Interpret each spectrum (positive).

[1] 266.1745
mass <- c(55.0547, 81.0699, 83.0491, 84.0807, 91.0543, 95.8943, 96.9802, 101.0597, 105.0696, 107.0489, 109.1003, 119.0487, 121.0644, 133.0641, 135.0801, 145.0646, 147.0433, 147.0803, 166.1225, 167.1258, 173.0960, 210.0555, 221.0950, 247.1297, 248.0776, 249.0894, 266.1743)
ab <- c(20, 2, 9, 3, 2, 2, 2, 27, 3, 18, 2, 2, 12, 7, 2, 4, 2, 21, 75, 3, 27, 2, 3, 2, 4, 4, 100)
Composition C15H24NO3+; not identified further. (p = 0.98). Eluted at 193 s.
Annotated peaks: 55.0547: C4H7+ | 83.0491: C5H7O+ loss of C10H17NO2 | 84.0807: C5H10N+ loss of C10H14O3 | 101.0597: C5H9O2+ loss of C10H15NO | 105.0696: C8H9+ loss of C7H15NO3 | 107.0489: C7H7O+ loss of C8H17NO2 | 121.0644: C8H9O+ loss of C7H15NO2 | 133.0641: C9H9O+ loss of C6H15NO2 | 145.0646: C10H9O+ loss of C5H15NO2 | 147.0803: C10H11O+ loss of C5H13NO2 | 166.1225: C10H16NO+ loss of C5H8O2 | 173.0960: C12H13O+ loss of C3H11NO2 | 266.1743: precursor

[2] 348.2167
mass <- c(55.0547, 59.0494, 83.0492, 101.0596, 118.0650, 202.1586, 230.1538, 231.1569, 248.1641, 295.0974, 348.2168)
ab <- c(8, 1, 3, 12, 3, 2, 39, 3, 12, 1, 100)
Best ion formula, uncertain: C20H30NO4+. (p = 0.89). Eluted at 210 s.
Annotated peaks: 55.0547: C4H7+ | 83.0492: C5H7O+ | 101.0596: C5H9O2+ | 118.0650: C8H8N+ | 202.1586: C14H20N+ loss of C6H10O4 | 230.1538: C15H20NO+ loss of C5H10O3 | 248.1641: C15H22NO2+ loss of C5H8O2 | 348.2168: precursor

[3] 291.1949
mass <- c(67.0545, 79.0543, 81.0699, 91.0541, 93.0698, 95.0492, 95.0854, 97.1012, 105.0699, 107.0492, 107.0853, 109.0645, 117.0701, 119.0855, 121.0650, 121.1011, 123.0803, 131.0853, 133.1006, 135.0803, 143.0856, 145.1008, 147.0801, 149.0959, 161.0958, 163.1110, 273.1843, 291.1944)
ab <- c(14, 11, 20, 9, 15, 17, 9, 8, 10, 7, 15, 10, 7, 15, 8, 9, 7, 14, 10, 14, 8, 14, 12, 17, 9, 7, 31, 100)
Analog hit: FA 18:2;O3 | [M+H-2H2O]+ | delta -2.0157 | -H2. Ion formula C18H27O3+. The formula is firmer than the structure. Eluted at 207 s.
Annotated peaks: 67.0545: C5H7+ | 79.0543: C6H7+ | 81.0699: C6H9+ | 91.0541: C7H7+ | 93.0698: C7H9+ loss of C11H18O3 | 95.0492: C6H7O+ loss of C12H20O2 | 95.0854: C7H11+ loss of C11H16O3 | 97.1012: C7H13+ loss of C11H14O3 | 105.0699: C8H9+ loss of C10H18O3 | 107.0492: C7H7O+ loss of C11H20O2 | 107.0853: C8H11+ loss of C10H16O3 | 109.0645: C7H9O+ loss of C11H18O2 | 117.0701: C9H9+ loss of C9H18O3 | 119.0855: C9H11+ loss of C9H16O3 | 121.0650: C8H9O+ loss of C10H18O2 | 121.1011: C9H13+ loss of C9H14O3 | 123.0803: C8H11O+ loss of C10H16O2 | 131.0853: C10H11+ loss of C8H16O3 | 133.1006: C10H13+ loss of C8H14O3 | 135.0803: C9H11O+ loss of C9H16O2 | 143.0856: C11H11+ loss of C7H16O3 | 145.1008: C11H13+ loss of C7H14O3 | 147.0801: C10H11O+ loss of C8H16O2 | 149.0959: C10H13O+ loss of C8H14O2 | 161.0958: C11H13O+ loss of C7H14O2 | 163.1110: C11H15O+ loss of C7H12O2 | 273.1843: C18H25O2+ loss of H2O | 291.1944: precursor

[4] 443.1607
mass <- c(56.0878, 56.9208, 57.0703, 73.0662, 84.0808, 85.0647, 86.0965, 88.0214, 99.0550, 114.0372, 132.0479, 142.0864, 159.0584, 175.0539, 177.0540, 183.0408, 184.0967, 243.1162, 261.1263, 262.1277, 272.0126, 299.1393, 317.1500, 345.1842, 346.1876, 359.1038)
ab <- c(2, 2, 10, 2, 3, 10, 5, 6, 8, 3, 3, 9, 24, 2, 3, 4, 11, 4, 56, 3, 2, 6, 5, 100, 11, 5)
C16H32N2O8PS+; most likely C16H31N2O8PS as [M+H]+. No structure assigned. (p = 0.92). Eluted at 195 s.
Annotated peaks: 57.0703: C4H9+ | 85.0647: C5H9O+ | 86.0965: C5H12N+ | 88.0214: C3H6NS+ | 99.0550: C4H7N2O+ | 142.0864: C7H12NO2+ | 159.0584: C6H11N2OS+ | 184.0967: C9H14NO3+ | 261.1263: C11H21N2O3S+ loss of C5H11O5P | 317.1500: C15H26O5P+ loss of CH6N2O3S | 345.1842: C16H29N2O4S+ loss of H3PO4 | 359.1038: C11H24N2O7PS+ loss of C5H8O

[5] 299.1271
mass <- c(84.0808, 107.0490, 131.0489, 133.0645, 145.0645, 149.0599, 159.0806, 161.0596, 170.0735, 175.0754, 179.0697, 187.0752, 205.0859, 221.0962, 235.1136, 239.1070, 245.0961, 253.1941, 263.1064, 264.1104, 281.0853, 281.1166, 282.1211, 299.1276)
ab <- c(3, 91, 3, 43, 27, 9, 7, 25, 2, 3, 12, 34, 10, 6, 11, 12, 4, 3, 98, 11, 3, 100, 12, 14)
Level 2: Enterolactone | C18H18O4 | [M+H]+ | O=C1OCC(Cc2cccc(O)c2)C1Cc1cccc(O)c1. Eluted at 197 s.
Annotated peaks: 107.0490: C7H7O+ (piece *Cc1cccc(O)c1) | 133.0645: C9H9O+ loss of C9H10O3 | 145.0645: C10H9O+ loss of C8H10O3 | 149.0599: C9H9O2+ loss of C9H10O2 | 159.0806: C11H11O+ loss of C7H8O3 | 161.0596: C10H9O2+ loss of C8H10O2 | 179.0697: C10H11O3+ loss of C8H8O | 187.0752: C12H11O2+ loss of C6H8O2 | 205.0859: C12H13O3+ loss of C6H6O | 239.1070: C16H15O2+ loss of C2H4O2 | 263.1064: C18H15O2+ loss of 2 H2O | 281.1166: C18H17O3+ loss of H2O | 299.1276: precursor

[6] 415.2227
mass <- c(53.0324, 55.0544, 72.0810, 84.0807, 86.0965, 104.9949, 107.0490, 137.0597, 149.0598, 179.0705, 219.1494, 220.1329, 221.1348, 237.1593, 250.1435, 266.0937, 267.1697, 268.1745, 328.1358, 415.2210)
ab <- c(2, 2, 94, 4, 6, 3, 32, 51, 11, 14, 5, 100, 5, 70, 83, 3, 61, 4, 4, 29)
C23H31N2O5+; most likely C23H30N2O5 as [M+H]+. No structure assigned. (p = 0.97). Eluted at 200 s.
Ranked candidates for C23H30N2O5 [M+H]+: COc1cc(CCC(=O)NCCCCNC(=O)CCc2ccc(O)cc2)ccc1O (in silico) (0.20) | something else (0.80)
Annotated peaks: 72.0810: C4H10N+ | 86.0965: C5H12N+ | 107.0490: C7H7O+ | 137.0597: C8H9O2+ | 149.0598: C9H9O2+ | 179.0705: C10H11O3+ | 219.1494: C13H19N2O+ loss of C10H12O4 | 220.1329: C13H18NO2+ loss of C10H13NO3 | 237.1593: C13H21N2O2+ loss of C10H10O3 | 250.1435: C14H20NO3+ loss of C9H11NO2 | 267.1697: C14H23N2O3+ loss of C9H8O2 | 415.2210: precursor

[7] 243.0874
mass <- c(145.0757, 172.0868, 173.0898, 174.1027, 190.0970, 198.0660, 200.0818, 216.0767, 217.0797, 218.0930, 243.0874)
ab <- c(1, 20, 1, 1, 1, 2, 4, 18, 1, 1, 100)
lumichrome, C12H10N4O2, [M+H]+, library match (level 2). SMILES Cc1cc2nc3[nH]c(=O)[nH]c(=O)c3nc2cc1C A positional isomer or stereoisomer could give the same spectrum. Eluted at 195 s.
Annotated peaks: 145.0757: C9H9N2+ loss of C3H2N2O2 | 172.0868: C10H10N3+ loss of C2HNO2 | 198.0660: C11H8N3O+ loss of CH3NO | 200.0818: C11H10N3O+ loss of HNCO | 216.0767: C11H10N3O2+ loss of HCN | 243.0874: precursor

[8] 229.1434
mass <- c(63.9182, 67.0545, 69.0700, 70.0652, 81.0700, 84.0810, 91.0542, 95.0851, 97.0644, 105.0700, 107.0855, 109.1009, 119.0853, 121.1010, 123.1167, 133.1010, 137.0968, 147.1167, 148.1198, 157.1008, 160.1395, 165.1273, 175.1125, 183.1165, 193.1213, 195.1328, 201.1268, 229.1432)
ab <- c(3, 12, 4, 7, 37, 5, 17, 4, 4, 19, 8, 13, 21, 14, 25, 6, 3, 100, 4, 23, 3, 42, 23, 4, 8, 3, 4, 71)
Level 3: C12H20O4 | [M+H]+ | FA 12:2;O2 or isomer. Eluted at 201 s.
Annotated peaks: 67.0545: C5H7+ loss of C7H14O4 | 69.0700: C5H9+ loss of C7H12O4 | 81.0700: C6H9+ loss of C6H12O4 | 91.0542: C7H7+ loss of C5H14O4 | 95.0851: C7H11+ loss of C5H10O4 | 97.0644: C6H9O+ loss of C6H12O3 | 105.0700: C8H9+ loss of C4H12O4 | 107.0855: C8H11+ loss of C4H10O4 | 109.1009: C8H13+ loss of C4H8O4 | 119.0853: C9H11+ loss of C3H10O4 | 121.1010: C9H13+ loss of C3H8O4 | 123.1167: C9H15+ loss of C3H6O4 | 133.1010: C10H13+ loss of C2H8O4 | 147.1167: C11H15+ loss of CH6O4 | 157.1008: C12H13+ loss of H8O4 | 165.1273: C11H17O+ loss of CH2O2 + H2O | 175.1125: C12H15O+ loss of 3 H2O | 193.1213: C12H17O2+ loss of 2 H2O | 229.1432: precursor

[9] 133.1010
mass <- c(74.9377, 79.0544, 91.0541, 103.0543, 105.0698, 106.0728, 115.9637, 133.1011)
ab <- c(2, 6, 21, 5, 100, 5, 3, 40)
Composition C10H13+; not identified further. (p = 1.00). Eluted at 193 s.
Annotated peaks: 79.0544: C6H7+ loss of C4H6 | 91.0541: C7H7+ loss of C3H6 | 103.0543: C8H7+ loss of C2H6 | 105.0698: C8H9+ loss of C2H4 | 133.1011: precursor

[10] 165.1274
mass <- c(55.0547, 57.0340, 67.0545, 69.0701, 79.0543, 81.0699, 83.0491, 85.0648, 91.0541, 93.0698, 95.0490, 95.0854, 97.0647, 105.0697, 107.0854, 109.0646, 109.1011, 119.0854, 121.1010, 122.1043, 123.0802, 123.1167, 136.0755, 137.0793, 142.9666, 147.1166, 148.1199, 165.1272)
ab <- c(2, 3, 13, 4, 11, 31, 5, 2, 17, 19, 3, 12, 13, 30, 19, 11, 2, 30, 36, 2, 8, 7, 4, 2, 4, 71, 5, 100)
Composition C11H17O+; not identified further. May be an in-source fragment. (p = 1.00). Eluted at 202 s.
Annotated peaks: 57.0340: C3H5O+ loss of C8H12 | 67.0545: C5H7+ loss of C6H10O | 69.0701: C5H9+ loss of C6H8O | 79.0543: C6H7+ loss of C5H10O | 81.0699: C6H9+ loss of C5H8O | 83.0491: C5H7O+ loss of C6H10 | 91.0541: C7H7+ loss of C4H10O | 93.0698: C7H9+ loss of C4H8O | 95.0490: C6H7O+ loss of C5H10 | 95.0854: C7H11+ loss of C4H6O | 97.0647: C6H9O+ loss of C5H8 | 105.0697: C8H9+ loss of C3H8O | 107.0854: C8H11+ loss of C3H6O | 109.0646: C7H9O+ loss of C4H8 | 119.0854: C9H11+ loss of C2H6O | 121.1010: C9H13+ loss of C2H4O | 123.0802: C8H11O+ loss of C3H6 | 123.1167: C9H15+ loss of C2H2O | 147.1166: C11H15+ loss of H2O | 165.1272: precursor

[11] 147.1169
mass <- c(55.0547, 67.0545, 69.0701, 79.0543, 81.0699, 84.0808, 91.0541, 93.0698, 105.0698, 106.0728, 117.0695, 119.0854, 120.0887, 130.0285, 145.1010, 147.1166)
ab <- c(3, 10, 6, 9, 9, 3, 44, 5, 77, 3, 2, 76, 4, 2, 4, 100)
Composition C11H15+; not identified further. (p = 1.00). Eluted at 202 s.
Annotated peaks: 67.0545: C5H7+ loss of C6H8 | 69.0701: C5H9+ loss of C6H6 | 79.0543: C6H7+ loss of C5H8 | 81.0699: C6H9+ loss of C5H6 | 91.0541: C7H7+ loss of C4H8 | 93.0698: C7H9+ loss of C4H6 | 105.0698: C8H9+ loss of C3H6 | 119.0854: C9H11+ loss of C2H4 | 147.1166: precursor

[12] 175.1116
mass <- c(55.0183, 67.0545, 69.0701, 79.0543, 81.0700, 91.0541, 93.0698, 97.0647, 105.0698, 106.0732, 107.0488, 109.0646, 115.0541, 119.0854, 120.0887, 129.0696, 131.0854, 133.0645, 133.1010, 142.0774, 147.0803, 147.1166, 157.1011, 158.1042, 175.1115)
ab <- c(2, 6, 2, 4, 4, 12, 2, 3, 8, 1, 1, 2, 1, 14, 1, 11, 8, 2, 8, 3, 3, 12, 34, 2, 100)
Composition C12H15O+; not identified further. May be an in-source fragment. (p = 1.00). Eluted at 202 s.
Annotated peaks: 55.0183: C3H3O+ loss of C9H12 | 67.0545: C5H7+ loss of C7H8O | 69.0701: C5H9+ loss of C7H6O | 79.0543: C6H7+ loss of C6H8O | 81.0700: C6H9+ loss of C6H6O | 91.0541: C7H7+ loss of C5H8O | 93.0698: C7H9+ loss of C5H6O | 97.0647: C6H9O+ loss of C6H6 | 105.0698: C8H9+ loss of C4H6O | 107.0488: C7H7O+ loss of C5H8 | 109.0646: C7H9O+ loss of C5H6 | 119.0854: C9H11+ loss of C3H4O | 129.0696: C10H9+ loss of C2H6O | 131.0854: C10H11+ loss of C2H4O | 133.0645: C9H9O+ loss of C3H6 | 133.1010: C10H13+ loss of C2H2O | 147.0803: C10H11O+ loss of C2H4 | 147.1166: C11H15+ loss of CO | 157.1011: C12H13+ loss of H2O | 175.1115: precursor

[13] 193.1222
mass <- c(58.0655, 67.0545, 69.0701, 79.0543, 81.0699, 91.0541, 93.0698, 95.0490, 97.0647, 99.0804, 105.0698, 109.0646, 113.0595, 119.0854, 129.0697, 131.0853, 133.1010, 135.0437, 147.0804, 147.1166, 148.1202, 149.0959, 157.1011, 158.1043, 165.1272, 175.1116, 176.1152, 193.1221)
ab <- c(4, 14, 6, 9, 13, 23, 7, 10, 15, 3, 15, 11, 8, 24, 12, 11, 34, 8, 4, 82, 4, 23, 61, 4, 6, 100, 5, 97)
Composition C12H17O2+; not identified further. (p = 1.00). Eluted at 202 s.
Annotated peaks: 67.0545: C5H7+ loss of C7H10O2 | 69.0701: C5H9+ loss of C7H8O2 | 79.0543: C6H7+ loss of C6H10O2 | 81.0699: C6H9+ loss of C6H8O2 | 91.0541: C7H7+ loss of C5H10O2 | 93.0698: C7H9+ loss of C5H8O2 | 95.0490: C6H7O+ loss of C6H10O | 97.0647: C6H9O+ loss of C6H8O | 105.0698: C8H9+ loss of C4H8O2 | 109.0646: C7H9O+ loss of C5H8O | 113.0595: C6H9O2+ loss of C6H8 | 119.0854: C9H11+ loss of C3H6O2 | 129.0697: C10H9+ loss of C2H8O2 | 131.0853: C10H11+ loss of C2H6O2 | 133.1010: C10H13+ loss of C2H4O2 | 135.0437: C8H7O2+ loss of C4H10 | 147.0804: C10H11O+ loss of C2H6O | 147.1166: C11H15+ loss of CH2O2 | 149.0959: C10H13O+ loss of C2H4O | 157.1011: C12H13+ loss of 2 H2O | 165.1272: C11H17O+ loss of CO | 175.1116: C12H15O+ loss of H2O | 193.1221: precursor

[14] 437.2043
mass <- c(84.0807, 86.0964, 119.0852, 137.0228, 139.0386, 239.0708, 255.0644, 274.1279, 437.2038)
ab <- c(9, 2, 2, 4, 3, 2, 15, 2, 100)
C23H30N2NaO5+; most likely C23H30N2O5 as [M+Na]+. No structure assigned. This ion alone may not settle the call. (p = 0.93). Eluted at 200 s.
Annotated peaks: 84.0807: C5H10N+ | 86.0964: C5H12N+ | 119.0852: C9H11+ | 137.0228: C7H5O3+ | 139.0386: C7H7O3+ | 239.0708: C15H11O3+ loss of C8H19N2NaO2 | 255.0644: C15H11O4+ loss of C8H19N2NaO | 274.1279: C13H19N2NaO3+• | 437.2038: precursor

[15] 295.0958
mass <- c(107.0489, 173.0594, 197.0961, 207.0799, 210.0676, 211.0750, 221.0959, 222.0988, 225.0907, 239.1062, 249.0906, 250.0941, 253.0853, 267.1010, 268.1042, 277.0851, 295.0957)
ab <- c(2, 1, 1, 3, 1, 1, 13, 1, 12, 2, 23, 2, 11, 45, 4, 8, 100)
Composition C18H15O4+; not identified further. (p = 1.00). Eluted at 204 s.
Annotated peaks: 107.0489: C7H7O+ loss of C11H8O3 | 207.0799: C15H11O+ loss of C3H4O3 | 221.0959: C16H13O+ loss of C2H2O3 | 225.0907: C15H13O2+ loss of C3H2O2 | 249.0906: C17H13O2+ loss of CH2O2 | 253.0853: C16H13O3+ loss of C2H2O | 267.1010: C17H15O3+ loss of CO | 277.0851: C18H13O3+ loss of H2O | 295.0957: precursor

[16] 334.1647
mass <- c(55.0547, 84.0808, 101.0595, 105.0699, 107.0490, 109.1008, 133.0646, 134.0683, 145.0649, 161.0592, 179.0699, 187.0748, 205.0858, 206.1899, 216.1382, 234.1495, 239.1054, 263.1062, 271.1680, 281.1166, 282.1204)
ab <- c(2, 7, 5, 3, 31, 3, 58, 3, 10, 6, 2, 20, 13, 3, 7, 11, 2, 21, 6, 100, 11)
C18H24NO5+; most likely C18H20O5 as [M+NH4]+. No structure assigned. (p = 0.96). Eluted at 196 s.
Annotated peaks: 101.0595: C5H9O2+ | 107.0490: C7H7O+ | 133.0646: C9H9O+ | 145.0649: C10H9O+ loss of C8H15NO4 | 161.0592: C10H9O2+ loss of C8H15NO3 | 187.0748: C12H11O2+ loss of C6H13NO3 | 205.0858: C12H13O3+ loss of C6H11NO2 | 216.1382: C14H18NO+ loss of C4H6O4 | 234.1495: C14H20NO2+ loss of C4H4O3 | 263.1062: C18H15O2+ loss of H9NO3 | 281.1166: C18H17O3+ loss of 2 H2O + NH3

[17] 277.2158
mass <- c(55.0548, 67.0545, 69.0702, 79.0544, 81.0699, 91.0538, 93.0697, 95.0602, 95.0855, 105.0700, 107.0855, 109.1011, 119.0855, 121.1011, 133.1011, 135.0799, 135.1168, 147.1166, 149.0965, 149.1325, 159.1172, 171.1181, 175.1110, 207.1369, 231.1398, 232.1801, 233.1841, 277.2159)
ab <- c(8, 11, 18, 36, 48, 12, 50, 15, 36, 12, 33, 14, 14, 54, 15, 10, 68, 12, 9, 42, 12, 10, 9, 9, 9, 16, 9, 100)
Composition C18H29O2+; not identified further. (p = 1.00). Eluted at 208 s.
Annotated peaks: 55.0548: C4H7+ | 67.0545: C5H7+ | 69.0702: C5H9+ | 79.0544: C6H7+ loss of C12H22O2 | 81.0699: C6H9+ loss of C12H20O2 | 91.0538: C7H7+ loss of C11H22O2 | 93.0697: C7H9+ loss of C11H20O2 | 95.0855: C7H11+ loss of C11H18O2 | 105.0700: C8H9+ loss of C10H20O2 | 107.0855: C8H11+ loss of C10H18O2 | 109.1011: C8H13+ loss of C10H16O2 | 119.0855: C9H11+ loss of C9H18O2 | 121.1011: C9H13+ loss of C9H16O2 | 133.1011: C10H13+ loss of C8H16O2 | 135.0799: C9H11O+ loss of C9H18O | 135.1168: C10H15+ loss of C8H14O2 | 147.1166: C11H15+ loss of C7H14O2 | 149.0965: C10H13O+ loss of C8H16O | 149.1325: C11H17+ loss of C7H12O2 | 159.1172: C12H15+ loss of C6H14O2 | 175.1110: C12H15O+ loss of C6H14O | 207.1369: C13H19O2+ loss of C5H10 | 277.2159: precursor

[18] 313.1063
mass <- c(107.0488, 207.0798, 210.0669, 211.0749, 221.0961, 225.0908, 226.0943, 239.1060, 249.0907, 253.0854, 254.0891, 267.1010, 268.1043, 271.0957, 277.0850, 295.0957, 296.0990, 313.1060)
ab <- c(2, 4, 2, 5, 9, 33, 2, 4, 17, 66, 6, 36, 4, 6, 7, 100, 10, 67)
C18H17O5+; most likely C18H16O5 as [M+H]+. No structure assigned. (p = 0.90). Eluted at 204 s.
Annotated peaks: 207.0798: C15H11O+ loss of C3H6O4 | 211.0749: C14H11O2+ loss of C4H6O3 | 221.0961: C16H13O+ loss of C2H4O4 | 225.0908: C15H13O2+ loss of C3H4O3 | 239.1060: C16H15O2+ loss of C2H2O3 | 249.0907: C17H13O2+ loss of CH2O2 + H2O | 253.0854: C16H13O3+ loss of C2H4O2 | 267.1010: C17H15O3+ loss of CH2O2 | 271.0957: C16H15O4+ loss of C2H2O | 277.0850: C18H13O3+ loss of 2 H2O | 295.0957: C18H15O4+ loss of H2O | 313.1060: precursor

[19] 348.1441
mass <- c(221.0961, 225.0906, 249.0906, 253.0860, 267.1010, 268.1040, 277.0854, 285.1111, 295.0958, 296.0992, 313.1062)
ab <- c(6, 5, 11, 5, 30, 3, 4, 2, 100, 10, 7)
Composition C18H22NO6+; not identified further. (p = 0.99). Eluted at 205 s.
Annotated peaks: 221.0961: C16H13O+ loss of C2H9NO5 | 225.0906: C15H13O2+ loss of C3H9NO4 | 249.0906: C17H13O2+ loss of CH9NO4 | 253.0860: C16H13O3+ loss of C2H9NO3 | 267.1010: C17H15O3+ loss of CH7NO3 | 277.0854: C18H13O3+ loss of H9NO3 | 295.0958: C18H15O4+ loss of 2 H2O + NH3 | 313.1062: C18H17O5+ loss of H2O + NH3

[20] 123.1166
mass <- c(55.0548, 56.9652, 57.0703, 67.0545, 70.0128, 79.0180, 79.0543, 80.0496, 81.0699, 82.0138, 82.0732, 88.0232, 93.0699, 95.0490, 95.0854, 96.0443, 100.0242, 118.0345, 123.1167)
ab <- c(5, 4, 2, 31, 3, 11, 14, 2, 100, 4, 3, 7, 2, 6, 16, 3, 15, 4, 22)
Composition C9H15+; not identified further. May be an in-source fragment. (p = 1.00). Eluted at 203 s.
Annotated peaks: 55.0548: C4H7+ loss of C5H8 | 67.0545: C5H7+ loss of C4H8 | 79.0543: C6H7+ loss of C3H8 | 81.0699: C6H9+ loss of C3H6 | 95.0854: C7H11+ loss of C2H4 | 123.1167: precursor

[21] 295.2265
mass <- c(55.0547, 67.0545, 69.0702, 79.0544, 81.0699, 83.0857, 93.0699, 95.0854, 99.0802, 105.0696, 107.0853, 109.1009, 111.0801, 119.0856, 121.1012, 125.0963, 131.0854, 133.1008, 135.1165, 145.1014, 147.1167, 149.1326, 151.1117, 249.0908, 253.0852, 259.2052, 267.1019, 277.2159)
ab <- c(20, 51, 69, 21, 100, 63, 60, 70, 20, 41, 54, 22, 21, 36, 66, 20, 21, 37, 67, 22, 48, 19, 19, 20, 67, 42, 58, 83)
Composition C18H31O3+; not identified further. (p = 1.00). Eluted at 210 s.
Annotated peaks: 55.0547: C4H7+ | 67.0545: C5H7+ | 69.0702: C5H9+ | 79.0544: C6H7+ | 81.0699: C6H9+ | 83.0857: C6H11+ | 93.0699: C7H9+ | 95.0854: C7H11+ | 99.0802: C6H11O+ loss of C12H20O2 | 105.0696: C8H9+ loss of C10H22O3 | 107.0853: C8H11+ loss of C10H20O3 | 109.1009: C8H13+ loss of C10H18O3 | 111.0801: C7H11O+ loss of C11H20O2 | 119.0856: C9H11+ loss of C9H20O3 | 121.1012: C9H13+ loss of C9H18O3 | 125.0963: C8H13O+ loss of C10H18O2 | 131.0854: C10H11+ loss of C8H20O3 | 133.1008: C10H13+ loss of C8H18O3 | 135.1165: C10H15+ loss of C8H16O3 | 145.1014: C11H13+ loss of C7H18O3 | 147.1167: C11H15+ loss of C7H16O3 | 149.1326: C11H17+ loss of C7H14O3 | 151.1117: C10H15O+ loss of C8H16O2 | 259.2052: C18H27O+ loss of 2 H2O | 277.2159: C18H29O2+ loss of H2O

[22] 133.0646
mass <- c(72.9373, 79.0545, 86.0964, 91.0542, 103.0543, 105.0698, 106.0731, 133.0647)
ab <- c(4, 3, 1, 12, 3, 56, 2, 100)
Composition C9H9O+; not identified further. (p = 1.00). Eluted at 197 s.
Annotated peaks: 79.0545: C6H7+ loss of C3H2O | 91.0542: C7H7+ loss of C2H2O | 103.0543: C8H7+ loss of CH2O | 105.0698: C8H9+ loss of CO | 133.0647: precursor

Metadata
Source: Mus musculus
Acquired on: Q Exactive
Sleep: sleep deprivation
Extract: methanol-water (1:1)
Material: stool
Treatment: MV
Latitude and longitude as deposited: 42.06 N, 87.67 W
Method: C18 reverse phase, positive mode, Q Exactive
Time: surgery
Strain: C57BL/6N
Project: ONR Primary - Stool
Tags: sleep, GNPS, ONR, Stool, Metabolomics
